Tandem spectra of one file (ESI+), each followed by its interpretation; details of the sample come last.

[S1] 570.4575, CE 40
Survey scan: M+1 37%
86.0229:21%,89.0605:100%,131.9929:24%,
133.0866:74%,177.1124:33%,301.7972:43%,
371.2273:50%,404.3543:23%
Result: Composition C29H64NO9+; not identified further. It comes off at 141 s.
Assigned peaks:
177.1124 = C8H17O4+
133.0866 = C6H13O3+
89.0605 = C4H9O2+

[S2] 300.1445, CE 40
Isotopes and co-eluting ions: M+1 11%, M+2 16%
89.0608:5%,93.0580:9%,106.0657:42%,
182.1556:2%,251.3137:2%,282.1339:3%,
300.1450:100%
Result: C14H22NO6+ fits the precursor and fragments; [M+H]+ of C14H21NO6. Structure not assigned. It comes off at 141 s.
Assigned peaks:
300.1450 = C14H22NO6+ (precursor)
182.1556 = C11H20NO+
106.0657 = C7H8N+
93.0580 = C6H7N+•
89.0608 = C4H9O2+

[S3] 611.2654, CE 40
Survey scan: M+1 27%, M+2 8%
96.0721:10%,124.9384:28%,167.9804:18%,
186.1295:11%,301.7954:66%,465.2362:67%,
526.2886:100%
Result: No confident match or formula. It comes off at 142 s.

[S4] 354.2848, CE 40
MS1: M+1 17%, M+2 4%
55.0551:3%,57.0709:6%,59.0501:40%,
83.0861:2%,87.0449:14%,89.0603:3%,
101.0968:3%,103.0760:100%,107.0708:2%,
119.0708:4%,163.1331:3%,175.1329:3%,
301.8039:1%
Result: C17H40NO6+; most likely C17H36O6 as [M+NH4]+. No structure assigned. It comes off at 142 s.
Possible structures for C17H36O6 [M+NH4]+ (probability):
CCCCOCCOCCOCOCCOCCOCCCC: 0.38
none of these: 0.62
Assigned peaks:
103.0760 = C5H11O2+
87.0449 = C4H7O2+
59.0501 = C3H7O+
57.0709 = C4H9+

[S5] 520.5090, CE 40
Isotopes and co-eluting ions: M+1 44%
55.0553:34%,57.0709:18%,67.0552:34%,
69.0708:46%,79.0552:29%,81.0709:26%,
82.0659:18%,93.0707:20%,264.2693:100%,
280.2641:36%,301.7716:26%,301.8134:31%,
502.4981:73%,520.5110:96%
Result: Level 3: Cer 18:1;O2/16:0 | C34H67NO3 | [M+H-H2O]+. It comes off at 143 s.
Assigned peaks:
520.5110 = C34H66NO2+ (precursor)
264.2693 = C18H34N+
93.0707 = C7H9+
82.0659 = C5H8N+
81.0709 = C6H9+
79.0552 = C6H7+
69.0708 = C5H9+
67.0552 = C5H7+
57.0709 = C4H9+
55.0553 = C4H7+

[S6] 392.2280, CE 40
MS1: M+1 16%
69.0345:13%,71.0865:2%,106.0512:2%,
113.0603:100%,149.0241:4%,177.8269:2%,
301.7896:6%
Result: Composition C18H34NO8+; not identified further. It comes off at 143 s.
Assigned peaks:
149.0241 = C8H5O3+
113.0603 = C6H9O2+
69.0345 = C4H5O+

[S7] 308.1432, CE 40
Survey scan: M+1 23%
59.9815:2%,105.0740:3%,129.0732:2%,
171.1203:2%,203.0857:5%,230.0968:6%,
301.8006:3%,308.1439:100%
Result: Unknown. It comes off at 143 s.

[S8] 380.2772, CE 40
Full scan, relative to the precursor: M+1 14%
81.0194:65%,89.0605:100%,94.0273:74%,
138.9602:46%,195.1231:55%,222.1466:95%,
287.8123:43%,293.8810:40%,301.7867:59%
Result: Not annotated. It comes off at 144 s.

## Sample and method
Sample origin: Homo sapiens; Rickettsia parkeri
Instrument: Thermo Q Exactive HF hybrid Orbitrap
Sample: treatment: Rickettsia parkeri infection; material: A549 cells; time: 4 days; strain: A549
Data set: Evolutionary genomics identifies host-directed therapeutics to treat intracellular bacterial infections
